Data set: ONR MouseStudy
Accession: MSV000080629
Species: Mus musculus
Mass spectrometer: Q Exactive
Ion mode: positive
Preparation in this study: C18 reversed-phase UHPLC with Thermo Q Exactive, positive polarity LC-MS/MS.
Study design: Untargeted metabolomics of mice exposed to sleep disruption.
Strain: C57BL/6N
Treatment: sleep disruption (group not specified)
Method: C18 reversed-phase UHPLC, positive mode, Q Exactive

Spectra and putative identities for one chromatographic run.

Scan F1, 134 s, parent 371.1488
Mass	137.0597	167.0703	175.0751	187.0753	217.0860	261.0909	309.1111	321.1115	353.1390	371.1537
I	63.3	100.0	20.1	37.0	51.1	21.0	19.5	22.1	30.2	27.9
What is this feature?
The ion is C21H23O6+. Confidence 1.00.
Assigned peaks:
- 167.0703 = C9H11O3+
- 175.0751 = C11H11O2+
- 187.0753 = C12H11O2+
- 217.0860 = C13H13O3+
- 261.0909 = C18H13O2+
- 309.1111 = C19H17O4+ (C2H6O2 lost)
- 321.1115 = C20H17O4+ (CH6O2 lost)
- 353.1390 = C21H21O5+ (H2O lost)

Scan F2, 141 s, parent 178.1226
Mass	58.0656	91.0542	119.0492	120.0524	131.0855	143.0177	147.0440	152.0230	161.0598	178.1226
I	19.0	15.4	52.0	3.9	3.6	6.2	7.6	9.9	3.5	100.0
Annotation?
The ion is C11H16NO+. Confidence 1.00.
Assigned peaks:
- 58.0656 = C3H8N+
- 91.0542 = C7H7+ (C4H9NO lost)
- 119.0492 = C8H7O+ (C3H9N lost)
- 131.0855 = C10H11+ (CH5NO lost)
- 178.1226 = C11H16NO+ (precursor)
Chance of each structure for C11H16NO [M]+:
- 0.16 (2-formylphenyl)methyl-trimethylazanium, C[N+](C)(C)Cc1ccccc1C=O
- 0.09 trimethyl(phenacyl)azanium, C[N+](C)(C)CC(=O)c1ccccc1
- 0.06 (3-formylphenyl)methyl-trimethylazanium, C[N+](C)(C)Cc1cccc(C=O)c1
- 0.69 other

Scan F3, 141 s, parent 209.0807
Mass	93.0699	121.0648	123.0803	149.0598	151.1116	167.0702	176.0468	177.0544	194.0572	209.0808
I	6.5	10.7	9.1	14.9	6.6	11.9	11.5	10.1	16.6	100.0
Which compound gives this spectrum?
The ion is C11H13O4+. Confidence 1.00.
Assigned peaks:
- 93.0699 = C7H9+
- 121.0648 = C8H9O+ (C3H4O3 lost)
- 123.0803 = C8H11O+ (C3H2O3 lost)
- 149.0598 = C9H9O2+ (C2H4O2 lost)
- 167.0702 = C9H11O3+ (C2H2O lost)
- 176.0468 = C10H8O3+•
- 177.0544 = C10H9O3+ (CH4O lost)
- 194.0572 = C10H10O4+•
- 209.0808 = C11H13O4+ (precursor)

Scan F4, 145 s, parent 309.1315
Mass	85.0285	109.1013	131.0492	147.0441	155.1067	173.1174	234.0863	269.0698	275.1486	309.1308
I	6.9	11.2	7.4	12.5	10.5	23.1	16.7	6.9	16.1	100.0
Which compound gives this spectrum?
C14H22NaO6+; most likely C14H22O6 as [M+Na]+. No structure assigned. Confidence 0.97.
Assigned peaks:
- 85.0285 = C4H5O2+
- 109.1013 = C8H13+
- 131.0492 = C9H7O+
- 147.0441 = C9H7O2+
- 155.1067 = C9H15O2+
- 173.1174 = C9H17O3+
- 234.0863 = C11H15NaO4+•
- 309.1308 = C14H22NaO6+ (precursor)

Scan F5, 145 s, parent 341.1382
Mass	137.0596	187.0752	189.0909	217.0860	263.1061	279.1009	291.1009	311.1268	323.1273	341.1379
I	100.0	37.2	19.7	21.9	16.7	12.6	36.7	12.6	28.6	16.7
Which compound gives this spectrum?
The ion is C20H21O5+. Confidence 1.00.
Assigned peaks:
- 187.0752 = C12H11O2+
- 189.0909 = C12H13O2+
- 217.0860 = C13H13O3+
- 263.1061 = C18H15O2+ (C2H6O3 lost)
- 279.1009 = C18H15O3+ (C2H6O2 lost)
- 291.1009 = C19H15O3+ (CH6O2 lost)
- 311.1268 = C19H19O4+ (CH2O lost)
- 323.1273 = C20H19O4+ (H2O lost)
- 341.1379 = C20H21O5+ (precursor)

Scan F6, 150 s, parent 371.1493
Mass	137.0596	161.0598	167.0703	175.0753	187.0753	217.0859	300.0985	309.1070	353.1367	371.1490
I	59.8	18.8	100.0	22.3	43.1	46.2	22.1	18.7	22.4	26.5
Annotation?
The ion is C21H23O6+. Confidence 1.00.
Assigned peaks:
- 161.0598 = C10H9O2+
- 167.0703 = C9H11O3+
- 175.0753 = C11H11O2+
- 187.0753 = C12H11O2+
- 217.0859 = C13H13O3+
- 300.0985 = C17H16O5+•
- 353.1367 = C21H21O5+ (H2O lost)
- 371.1490 = C21H23O6+ (precursor)

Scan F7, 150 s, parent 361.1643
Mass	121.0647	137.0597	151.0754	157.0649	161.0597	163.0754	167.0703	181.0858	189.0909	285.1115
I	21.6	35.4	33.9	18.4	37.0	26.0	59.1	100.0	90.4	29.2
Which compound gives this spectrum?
The ion is C20H25O6+. Confidence 1.00.
Assigned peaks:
- 121.0647 = C8H9O+
- 151.0754 = C9H11O2+
- 157.0649 = C11H9O+
- 161.0597 = C10H9O2+
- 163.0754 = C10H11O2+
- 167.0703 = C9H11O3+
- 181.0858 = C10H13O3+
- 189.0909 = C12H13O2+
- 285.1115 = C17H17O4+ (C3H8O2 lost)

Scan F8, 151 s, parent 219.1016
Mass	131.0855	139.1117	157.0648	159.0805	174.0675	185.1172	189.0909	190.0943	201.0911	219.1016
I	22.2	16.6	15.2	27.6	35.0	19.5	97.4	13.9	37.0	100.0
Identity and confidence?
The ion is C13H15O3+. Confidence 1.00.
Assigned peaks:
- 131.0855 = C10H11+ (C3H4O3 lost)
- 157.0648 = C11H9O+ (C2H6O2 lost)
- 159.0805 = C11H11O+ (C2H4O2 lost)
- 174.0675 = C11H10O2+•
- 189.0909 = C12H13O2+ (CH2O lost)
- 201.0911 = C13H13O2+ (H2O lost)
- 219.1016 = C13H15O3+ (precursor)

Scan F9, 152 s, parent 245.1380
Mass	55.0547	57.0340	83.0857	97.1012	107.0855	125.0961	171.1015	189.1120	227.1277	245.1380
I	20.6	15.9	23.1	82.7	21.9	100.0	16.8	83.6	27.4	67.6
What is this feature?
The ion is C12H21O5+. Confidence 1.00.
Assigned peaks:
- 55.0547 = C4H7+
- 57.0340 = C3H5O+
- 83.0857 = C6H11+
- 97.1012 = C7H13+
- 107.0855 = C8H11+
- 125.0961 = C8H13O+
- 171.1015 = C9H15O3+ (C3H6O2 lost)
- 189.1120 = C9H17O4+ (C3H4O lost)
- 227.1277 = C12H19O4+ (H2O lost)
- 245.1380 = C12H21O5+ (precursor)

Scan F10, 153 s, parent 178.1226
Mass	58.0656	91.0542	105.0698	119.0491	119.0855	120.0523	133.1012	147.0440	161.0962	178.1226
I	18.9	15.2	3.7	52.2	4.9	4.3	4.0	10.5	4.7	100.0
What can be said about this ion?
The ion is C11H16NO+. Confidence 1.00.
Assigned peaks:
- 58.0656 = C3H8N+
- 91.0542 = C7H7+ (C4H9NO lost)
- 105.0698 = C8H9+ (C3H7NO lost)
- 119.0491 = C8H7O+ (C3H9N lost)
- 119.0855 = C9H11+ (C2H5NO lost)
- 133.1012 = C10H13+ (CH3NO lost)
- 161.0962 = C11H13O+ (NH3 lost)
- 178.1226 = C11H16NO+ (precursor)
Chance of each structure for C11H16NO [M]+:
- 0.16 (2-formylphenyl)methyl-trimethylazanium, C[N+](C)(C)Cc1ccccc1C=O
- 0.09 trimethyl(phenacyl)azanium, C[N+](C)(C)CC(=O)c1ccccc1
- 0.06 (3-formylphenyl)methyl-trimethylazanium, C[N+](C)(C)Cc1cccc(C=O)c1
- 0.69 other

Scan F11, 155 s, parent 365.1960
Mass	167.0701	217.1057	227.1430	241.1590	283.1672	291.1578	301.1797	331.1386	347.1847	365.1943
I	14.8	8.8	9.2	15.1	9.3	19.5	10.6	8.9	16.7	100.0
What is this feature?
C20H29O6+; most likely C20H28O6 as [M+H]+. No structure assigned. Confidence 0.84.
Assigned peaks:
- 167.0701 = C9H11O3+
- 227.1430 = C16H19O+
- 241.1590 = C17H21O+
- 291.1578 = C17H23O4+ (C3H6O2 lost)
- 301.1797 = C19H25O3+ (CH2O2 + H2O lost)
- 347.1847 = C20H27O5+ (H2O lost)
- 365.1943 = C20H29O6+ (precursor)
Chance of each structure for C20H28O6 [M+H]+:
- 0.05 CC1CC2OC(=O)C3(C)C(=O)CCC(C)(C23)C12CCC1(COC(O)C1)O2
- 0.04 Penioxalicin, C=C1CC2OC(=O)C(C)C2C(C)(CC(=O)O)C1CCC(C)=C(C)C(=O)O
- 0.04 CC12CCCC3(C)C1C(CC1(CO1)C31CCC3(COC(O)C3)O1)OC2=O
- 0.03 CC12CCCC34COC(C)(CC(OC1=O)C23)C41CCC2(COC(O)C2)O1
- 0.84 other

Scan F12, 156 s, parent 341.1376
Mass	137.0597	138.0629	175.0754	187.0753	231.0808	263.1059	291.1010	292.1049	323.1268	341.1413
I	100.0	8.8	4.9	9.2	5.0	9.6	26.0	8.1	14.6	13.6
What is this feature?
The ion is C20H21O5+. Confidence 1.00.
Assigned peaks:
- 175.0754 = C11H11O2+
- 187.0753 = C12H11O2+
- 231.0808 = C17H11O+
- 263.1059 = C18H15O2+ (C2H6O3 lost)
- 291.1010 = C19H15O3+ (CH6O2 lost)
- 323.1268 = C20H19O4+ (H2O lost)
- 341.1413 = C20H21O5+ (precursor)
Chance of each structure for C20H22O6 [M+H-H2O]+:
- 0.35 pinoresinol, COc1cc(C2OCC3C(c4ccc(O)c(OC)c4)OCC23)ccc1O
- 0.03 Dehydrodiconiferyl alcohol, COc1cc(C2Oc3c(OC)cc(C=CCO)cc3C2CO)ccc1O
- 0.62 other

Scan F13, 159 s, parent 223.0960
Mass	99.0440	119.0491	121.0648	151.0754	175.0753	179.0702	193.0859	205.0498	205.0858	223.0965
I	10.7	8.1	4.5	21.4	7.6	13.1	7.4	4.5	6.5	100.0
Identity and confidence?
The ion is C12H15O4+. Confidence 1.00.
Assigned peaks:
- 99.0440 = C5H7O2+
- 119.0491 = C8H7O+
- 121.0648 = C8H9O+
- 151.0754 = C9H11O2+ (C3H4O2 lost)
- 175.0753 = C11H11O2+ (CH4O2 lost)
- 179.0702 = C10H11O3+ (C2H4O lost)
- 193.0859 = C11H13O3+ (CH2O lost)
- 205.0858 = C12H13O3+ (H2O lost)
- 223.0965 = C12H15O4+ (precursor)

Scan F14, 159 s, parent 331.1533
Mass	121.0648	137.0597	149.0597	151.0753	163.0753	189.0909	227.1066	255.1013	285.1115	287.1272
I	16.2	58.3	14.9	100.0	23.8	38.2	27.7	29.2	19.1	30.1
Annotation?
The ion is C19H23O5+. Confidence 1.00.
Assigned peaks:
- 121.0648 = C8H9O+
- 149.0597 = C9H9O2+
- 151.0753 = C9H11O2+
- 163.0753 = C10H11O2+
- 189.0909 = C12H13O2+
- 227.1066 = C15H15O2+
- 255.1013 = C16H15O3+ (C3H8O2 lost)
- 285.1115 = C17H17O4+ (C2H6O lost)
- 287.1272 = C17H19O4+ (C2H4O lost)

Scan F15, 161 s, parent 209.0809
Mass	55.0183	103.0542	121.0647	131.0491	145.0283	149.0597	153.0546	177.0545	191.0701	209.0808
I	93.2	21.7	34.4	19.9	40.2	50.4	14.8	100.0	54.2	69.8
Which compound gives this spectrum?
[M+H]+, C11H12O4, COc1cc(C=CC=O)cc(OC)c1O, Sinapaldehyde [level 2]. Compound class: Benzenoids / Phenols.
Assigned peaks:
- 55.0183 = C3H3O+
- 103.0542 = C8H7+
- 121.0647 = C8H9O+ (C3H4O3 lost)
- 131.0491 = C9H7O+ (C2H6O3 lost)
- 145.0283 = C9H5O2+ (C2H8O2 lost)
- 149.0597 = C9H9O2+ (C2H4O2 lost)
- 153.0546 = C8H9O3+ from *c1cc(OC)c(O)c(OC)c1
- 177.0545 = C10H9O3+ feruloyl acylium
- 191.0701 = C11H11O3+ (H2O lost)
- 209.0808 = C11H13O4+ (precursor)

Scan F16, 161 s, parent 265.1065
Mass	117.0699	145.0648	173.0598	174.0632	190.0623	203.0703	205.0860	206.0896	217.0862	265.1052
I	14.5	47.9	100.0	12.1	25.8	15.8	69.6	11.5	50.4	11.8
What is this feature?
The ion is C14H17O5+. Possibly formed in the source. Confidence 1.00.
Assigned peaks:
- 117.0699 = C9H9+
- 145.0648 = C10H9O+
- 173.0598 = C11H9O2+ (C3H8O3 lost)
- 190.0623 = C11H10O3+•
- 203.0703 = C12H11O3+ (C2H6O2 lost)
- 205.0860 = C12H13O3+ (C2H4O2 lost)
- 217.0862 = C13H13O3+ (CH4O2 lost)
- 265.1052 = C14H17O5+ (precursor)

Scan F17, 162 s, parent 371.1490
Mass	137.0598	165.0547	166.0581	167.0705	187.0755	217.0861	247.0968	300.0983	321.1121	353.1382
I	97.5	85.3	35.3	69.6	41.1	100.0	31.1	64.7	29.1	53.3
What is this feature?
The ion is C21H23O6+. Confidence 1.00.
Assigned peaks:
- 165.0547 = C9H9O3+
- 167.0705 = C9H11O3+
- 187.0755 = C12H11O2+
- 217.0861 = C13H13O3+
- 247.0968 = C14H15O4+
- 300.0983 = C17H16O5+•
- 321.1121 = C20H17O4+ (CH6O2 lost)
- 353.1382 = C21H21O5+ (H2O lost)

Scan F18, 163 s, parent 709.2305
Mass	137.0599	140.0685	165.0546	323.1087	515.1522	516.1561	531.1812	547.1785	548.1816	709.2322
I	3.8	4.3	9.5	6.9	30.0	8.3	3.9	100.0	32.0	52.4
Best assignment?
[M+Na]+ of Nuezhenide (C31H42O17); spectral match. CC=C1C(OC2OC(CO)C(O)C(O)C2O)OC=C(C(=O)OC)C1CC(=O)OCC1OC(OCCc2ccc(O)cc2)C(O)C(O)C1O Isomers are not excluded. Compound class: Lipids and lipid-like molecules / Saccharolipids.
Assigned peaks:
- 165.0546 = C9H9O3+
- 515.1522 = C24H28NaO11+
- 531.1812 = C25H32NaO11+
- 547.1785 = C25H32NaO12+
- 709.2322 = C31H42NaO17+ (precursor)

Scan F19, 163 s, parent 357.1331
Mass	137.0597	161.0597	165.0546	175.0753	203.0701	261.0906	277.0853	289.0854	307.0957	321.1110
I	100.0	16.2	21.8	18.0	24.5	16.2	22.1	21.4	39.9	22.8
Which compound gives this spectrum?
The ion is C20H21O6+. Possibly formed in the source. Confidence 0.99.
Assigned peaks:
- 161.0597 = C10H9O2+
- 165.0546 = C9H9O3+
- 175.0753 = C11H11O2+
- 203.0701 = C12H11O3+
- 261.0906 = C18H13O2+ (C2H8O4 lost)
- 277.0853 = C18H13O3+ (C2H8O3 lost)
- 289.0854 = C19H13O3+ (CH8O3 lost)
- 307.0957 = C19H15O4+ (CH6O2 lost)
- 321.1110 = C20H17O4+ (2 H2O lost)

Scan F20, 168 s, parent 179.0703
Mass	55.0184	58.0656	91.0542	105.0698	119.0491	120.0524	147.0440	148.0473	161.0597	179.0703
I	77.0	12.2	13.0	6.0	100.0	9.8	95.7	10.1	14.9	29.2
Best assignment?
Level 2: Coniferyl aldehyde | C10H10O3 | [M+H]+ | COc1cc(C=CC=O)ccc1O. (Phenols).
Assigned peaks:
- 55.0184 = C3H3O+
- 91.0542 = C7H7+ benzyl/tropylium
- 105.0698 = C8H9+ (C2H2O3 lost)
- 119.0491 = C8H7O+ (C2H4O2 lost)
- 147.0440 = C9H7O2+ coumaroyl acylium
- 161.0597 = C10H9O2+ (H2O lost)
- 179.0703 = C10H11O3+ (precursor)

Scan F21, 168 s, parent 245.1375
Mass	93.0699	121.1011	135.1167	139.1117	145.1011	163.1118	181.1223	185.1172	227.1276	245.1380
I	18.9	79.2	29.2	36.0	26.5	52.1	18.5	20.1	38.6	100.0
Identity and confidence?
C12H21O5+; most likely C12H20O5 as [M+H]+. No structure assigned. Confidence 0.93.
Assigned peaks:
- 93.0699 = C7H9+
- 121.1011 = C9H13+
- 135.1167 = C10H15+
- 139.1117 = C9H15O+
- 145.1011 = C11H13+
- 163.1118 = C11H15O+ (CH6O4 lost)
- 181.1223 = C11H17O2+ (CH2O2 + H2O lost)
- 185.1172 = C10H17O3+ (C2H4O2 lost)
- 227.1276 = C12H19O4+ (H2O lost)
- 245.1380 = C12H21O5+ (precursor)
Chance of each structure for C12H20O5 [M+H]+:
- 0.09 Pandangolide 1a, CC1CCCCCC(O)C(=O)C(O)CC(=O)O1
- 0.05 6-[5-(carboxymethyl)oxolan-2-yl]hexanoic acid, O=C(O)CCCCCC1CCC(CC(=O)O)O1
- 0.03 O=C(O)CCCCCCCC1OC(=O)CC1O
- 0.83 other

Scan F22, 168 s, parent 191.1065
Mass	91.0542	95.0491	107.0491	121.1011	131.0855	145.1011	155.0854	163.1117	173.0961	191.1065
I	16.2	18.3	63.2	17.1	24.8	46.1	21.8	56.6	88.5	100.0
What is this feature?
The ion is C12H15O2+. Confidence 1.00.
Assigned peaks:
- 91.0542 = C7H7+
- 95.0491 = C6H7O+ (C6H8O lost)
- 107.0491 = C7H7O+ (C5H8O lost)
- 121.1011 = C9H13+ (C3H2O2 lost)
- 131.0855 = C10H11+ (C2H4O2 lost)
- 145.1011 = C11H13+ (CH2O2 lost)
- 155.0854 = C12H11+ (2 H2O lost)
- 163.1117 = C11H15O+ (CO lost)
- 173.0961 = C12H13O+ (H2O lost)
- 191.1065 = C12H15O2+ (precursor)

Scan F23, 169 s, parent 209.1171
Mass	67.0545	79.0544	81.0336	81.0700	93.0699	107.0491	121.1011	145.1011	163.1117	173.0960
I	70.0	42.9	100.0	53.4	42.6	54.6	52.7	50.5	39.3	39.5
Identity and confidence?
The ion is C12H17O3+. Confidence 1.00.
Assigned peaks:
- 67.0545 = C5H7+
- 79.0544 = C6H7+
- 81.0336 = C5H5O+
- 81.0700 = C6H9+
- 93.0699 = C7H9+
- 107.0491 = C7H7O+
- 121.1011 = C9H13+ (C3H4O3 lost)
- 145.1011 = C11H13+ (CH2O2 + H2O lost)
- 163.1117 = C11H15O+ (CH2O2 lost)
- 173.0960 = C12H13O+ (2 H2O lost)

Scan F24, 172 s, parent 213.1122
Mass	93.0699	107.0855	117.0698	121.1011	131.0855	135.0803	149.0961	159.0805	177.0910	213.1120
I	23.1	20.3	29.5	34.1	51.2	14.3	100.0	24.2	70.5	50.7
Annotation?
The ion is C11H17O4+. Confidence 1.00.
Assigned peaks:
- 93.0699 = C7H9+
- 107.0855 = C8H11+
- 117.0698 = C9H9+ (C2H8O4 lost)
- 121.1011 = C9H13+ (C2H4O4 lost)
- 131.0855 = C10H11+ (CH6O4 lost)
- 135.0803 = C9H11O+ (C2H6O3 lost)
- 149.0961 = C10H13O+ (CH2O2 + H2O lost)
- 159.0805 = C11H11O+ (3 H2O lost)
- 177.0910 = C11H13O2+ (2 H2O lost)
- 213.1120 = C11H17O4+ (precursor)

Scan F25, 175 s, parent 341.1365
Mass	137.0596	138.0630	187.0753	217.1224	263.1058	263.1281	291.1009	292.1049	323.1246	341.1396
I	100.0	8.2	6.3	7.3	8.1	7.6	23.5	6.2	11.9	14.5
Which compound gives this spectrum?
The ion is C20H21O5+. Confidence 1.00.
Assigned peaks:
- 187.0753 = C12H11O2+
- 217.1224 = C14H17O2+
- 263.1058 = C18H15O2+ (C2H6O3 lost)
- 291.1009 = C19H15O3+ (CH6O2 lost)
- 341.1396 = C20H21O5+ (precursor)
Chance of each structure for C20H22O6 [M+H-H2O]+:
- 0.34 pinoresinol, COc1cc(C2OCC3C(c4ccc(O)c(OC)c4)OCC23)ccc1O
- 0.03 Dehydrodiconiferyl alcohol, COc1cc(C2Oc3c(OC)cc(C=CCO)cc3C2CO)ccc1O
- 0.63 other

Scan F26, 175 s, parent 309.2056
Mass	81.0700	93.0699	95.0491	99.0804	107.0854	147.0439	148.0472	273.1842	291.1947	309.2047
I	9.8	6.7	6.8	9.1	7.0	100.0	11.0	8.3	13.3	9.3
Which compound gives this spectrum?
The ion is C18H29O4+. Confidence 1.00.
Assigned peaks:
- 81.0700 = C6H9+
- 93.0699 = C7H9+
- 95.0491 = C6H7O+
- 99.0804 = C6H11O+
- 107.0854 = C8H11+
- 147.0439 = C9H7O2+
- 273.1842 = C18H25O2+ (2 H2O lost)
- 291.1947 = C18H27O3+ (H2O lost)
- 309.2047 = C18H29O4+ (precursor)

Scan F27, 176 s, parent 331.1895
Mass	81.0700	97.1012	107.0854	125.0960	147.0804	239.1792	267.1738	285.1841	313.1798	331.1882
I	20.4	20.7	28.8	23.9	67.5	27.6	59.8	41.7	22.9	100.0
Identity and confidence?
The ion is C20H27O4+. Confidence 1.00.
Assigned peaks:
- 81.0700 = C6H9+
- 97.1012 = C7H13+
- 107.0854 = C8H11+
- 125.0960 = C8H13O+
- 147.0804 = C10H11O+
- 239.1792 = C18H23+ (C2H4O4 lost)
- 267.1738 = C19H23O+ (CH2O2 + H2O lost)
- 285.1841 = C19H25O2+ (CH2O2 lost)
- 313.1798 = C20H25O3+ (H2O lost)
- 331.1882 = C20H27O4+ (precursor)

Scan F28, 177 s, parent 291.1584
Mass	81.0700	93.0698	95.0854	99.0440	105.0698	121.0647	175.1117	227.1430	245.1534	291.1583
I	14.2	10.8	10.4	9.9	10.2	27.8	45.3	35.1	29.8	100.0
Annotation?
Ion formula probably C17H23O4+. Confidence 0.72.
Assigned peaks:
- 81.0700 = C6H9+
- 93.0698 = C7H9+
- 95.0854 = C7H11+
- 99.0440 = C5H7O2+
- 105.0698 = C8H9+
- 121.0647 = C8H9O+
- 175.1117 = C12H15O+
- 227.1430 = C16H19O+ (CH2O2 + H2O lost)
- 245.1534 = C16H21O2+ (CH2O2 lost)
- 291.1583 = C17H23O4+ (precursor)

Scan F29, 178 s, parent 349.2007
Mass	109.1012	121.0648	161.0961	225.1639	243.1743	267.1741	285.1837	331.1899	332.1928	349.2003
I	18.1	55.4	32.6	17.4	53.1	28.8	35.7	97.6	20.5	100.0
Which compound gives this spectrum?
The ion is C20H29O5+. Confidence 1.00.
Assigned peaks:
- 109.1012 = C8H13+
- 121.0648 = C8H9O+
- 161.0961 = C11H13O+
- 225.1639 = C17H21+
- 243.1743 = C17H23O+
- 267.1741 = C19H23O+ (CH6O4 lost)
- 285.1837 = C19H25O2+ (CH2O2 + H2O lost)
- 331.1899 = C20H27O4+ (H2O lost)
- 349.2003 = C20H29O5+ (precursor)

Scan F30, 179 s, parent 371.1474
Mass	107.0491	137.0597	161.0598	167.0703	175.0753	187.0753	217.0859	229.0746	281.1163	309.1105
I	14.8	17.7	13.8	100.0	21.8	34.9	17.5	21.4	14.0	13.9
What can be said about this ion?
Ion formula probably C21H23O6+. Confidence 0.88.
Assigned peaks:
- 107.0491 = C7H7O+
- 161.0598 = C10H9O2+
- 167.0703 = C9H11O3+
- 175.0753 = C11H11O2+
- 187.0753 = C12H11O2+
- 217.0859 = C13H13O3+
- 281.1163 = C18H17O3+ (C3H6O3 lost)
- 309.1105 = C19H17O4+ (C2H6O2 lost)

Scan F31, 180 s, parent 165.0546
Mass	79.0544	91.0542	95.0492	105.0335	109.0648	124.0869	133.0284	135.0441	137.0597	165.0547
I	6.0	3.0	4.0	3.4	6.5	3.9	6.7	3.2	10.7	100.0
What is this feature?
The ion is C9H9O3+. Possibly formed in the source. Confidence 1.00.
Assigned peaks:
- 79.0544 = C6H7+ (C3H2O3 lost)
- 91.0542 = C7H7+ (C2H2O3 lost)
- 95.0492 = C6H7O+ (C3H2O2 lost)
- 105.0335 = C7H5O+ (C2H4O2 lost)
- 109.0648 = C7H9O+ (C2O2 lost)
- 133.0284 = C8H5O2+ (CH4O lost)
- 135.0441 = C8H7O2+ (CH2O lost)
- 165.0547 = C9H9O3+ (precursor)

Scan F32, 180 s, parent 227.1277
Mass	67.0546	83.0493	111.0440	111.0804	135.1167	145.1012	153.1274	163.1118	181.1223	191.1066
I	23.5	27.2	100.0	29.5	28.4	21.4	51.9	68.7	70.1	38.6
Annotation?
The ion is C12H19O4+. Possibly formed in the source. Confidence 1.00.
Assigned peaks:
- 67.0546 = C5H7+
- 83.0493 = C5H7O+
- 111.0440 = C6H7O2+
- 111.0804 = C7H11O+
- 135.1167 = C10H15+ (C2H4O4 lost)
- 145.1012 = C11H13+ (CH6O4 lost)
- 153.1274 = C10H17O+ (C2H2O3 lost)
- 163.1118 = C11H15O+ (CH2O2 + H2O lost)
- 181.1223 = C11H17O2+ (CH2O2 lost)
- 191.1066 = C12H15O2+ (2 H2O lost)

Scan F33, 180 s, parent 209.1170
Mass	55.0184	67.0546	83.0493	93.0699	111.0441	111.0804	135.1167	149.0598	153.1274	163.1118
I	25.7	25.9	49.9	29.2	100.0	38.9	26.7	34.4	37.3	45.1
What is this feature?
The ion is C12H17O3+. Possibly formed in the source. Confidence 1.00.
Assigned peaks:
- 55.0184 = C3H3O+
- 67.0546 = C5H7+
- 83.0493 = C5H7O+
- 93.0699 = C7H9+
- 111.0441 = C6H7O2+ (C6H10O lost)
- 111.0804 = C7H11O+ (C5H6O2 lost)
- 135.1167 = C10H15+ (C2H2O3 lost)
- 149.0598 = C9H9O2+ (C3H8O lost)
- 153.1274 = C10H17O+ (C2O2 lost)
- 163.1118 = C11H15O+ (CH2O2 lost)

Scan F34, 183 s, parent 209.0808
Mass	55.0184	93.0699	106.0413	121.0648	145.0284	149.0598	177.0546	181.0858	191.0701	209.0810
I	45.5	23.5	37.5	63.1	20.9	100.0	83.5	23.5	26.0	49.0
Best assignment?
The ion is C11H13O4+. Confidence 1.00.
Assigned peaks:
- 55.0184 = C3H3O+
- 93.0699 = C7H9+
- 106.0413 = C7H6O+•
- 121.0648 = C8H9O+ (C3H4O3 lost)
- 145.0284 = C9H5O2+ (C2H8O2 lost)
- 149.0598 = C9H9O2+ (C2H4O2 lost)
- 177.0546 = C10H9O3+ (CH4O lost)
- 181.0858 = C10H13O3+ (CO lost)
- 191.0701 = C11H11O3+ (H2O lost)
- 209.0810 = C11H13O4+ (precursor)

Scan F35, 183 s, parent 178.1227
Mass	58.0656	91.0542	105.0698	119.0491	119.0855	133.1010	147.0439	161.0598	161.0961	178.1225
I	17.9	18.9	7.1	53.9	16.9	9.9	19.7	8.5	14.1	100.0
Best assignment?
The ion is C11H16NO+. Confidence 1.00.
Assigned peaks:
- 58.0656 = C3H8N+
- 91.0542 = C7H7+ (C4H9NO lost)
- 105.0698 = C8H9+ (C3H7NO lost)
- 119.0491 = C8H7O+ (C3H9N lost)
- 119.0855 = C9H11+ (C2H5NO lost)
- 133.1010 = C10H13+ (CH3NO lost)
- 161.0961 = C11H13O+ (NH3 lost)
- 178.1225 = C11H16NO+ (precursor)
Chance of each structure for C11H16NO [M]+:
- 0.16 (2-formylphenyl)methyl-trimethylazanium, C[N+](C)(C)Cc1ccccc1C=O
- 0.09 trimethyl(phenacyl)azanium, C[N+](C)(C)CC(=O)c1ccccc1
- 0.06 (3-formylphenyl)methyl-trimethylazanium, C[N+](C)(C)Cc1cccc(C=O)c1
- 0.69 other

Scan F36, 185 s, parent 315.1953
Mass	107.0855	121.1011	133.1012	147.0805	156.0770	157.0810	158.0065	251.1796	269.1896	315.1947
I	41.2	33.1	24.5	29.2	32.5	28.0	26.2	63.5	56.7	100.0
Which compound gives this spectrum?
The ion is C20H27O3+. Confidence 1.00.
Assigned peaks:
- 107.0855 = C8H11+
- 121.1011 = C9H13+
- 133.1012 = C10H13+
- 147.0805 = C10H11O+
- 251.1796 = C19H23+ (CH2O2 + H2O lost)
- 269.1896 = C19H25O+ (CH2O2 lost)
- 315.1947 = C20H27O3+ (precursor)

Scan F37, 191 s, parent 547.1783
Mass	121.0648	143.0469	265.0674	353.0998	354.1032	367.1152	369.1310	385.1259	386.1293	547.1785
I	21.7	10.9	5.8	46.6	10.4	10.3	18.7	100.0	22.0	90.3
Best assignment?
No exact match. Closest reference: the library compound, COC(=O)C1=COC(OC2OC(CO)C(O)C(O)C2O)C(=CCOC(=O)C=Cc2ccccc2)C1CC(=O)OCCc1ccc(O)cc1 ([M+Na]+ 693.2154), shifted by -146.0368 (-C9H6O2). Formula C25H32O12, [M+Na]+. The scaffold is a hypothesis.
Assigned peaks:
- 121.0648 = C8H9O+
- 143.0469 = C8H8NaO+
- 265.0674 = C11H14NaO6+
- 353.0998 = C18H18NaO6+
- 367.1152 = C19H20NaO6+
- 369.1310 = C19H22NaO6+
- 385.1259 = C19H22NaO7+
- 547.1785 = C25H32NaO12+ (precursor)

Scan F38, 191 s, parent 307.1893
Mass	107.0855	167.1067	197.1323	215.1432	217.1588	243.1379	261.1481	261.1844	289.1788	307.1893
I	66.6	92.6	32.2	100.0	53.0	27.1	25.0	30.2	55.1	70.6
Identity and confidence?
The ion is C18H27O4+. Confidence 1.00.
Assigned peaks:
- 107.0855 = C8H11+
- 167.1067 = C10H15O2+
- 197.1323 = C15H17+
- 215.1432 = C15H19O+ (C3H8O3 lost)
- 217.1588 = C15H21O+ (C3H6O3 lost)
- 243.1379 = C16H19O2+ (C2H8O2 lost)
- 261.1481 = C16H21O3+ (C2H6O lost)
- 261.1844 = C17H25O2+ (CH2O2 lost)
- 289.1788 = C18H25O3+ (H2O lost)
- 307.1893 = C18H27O4+ (precursor)
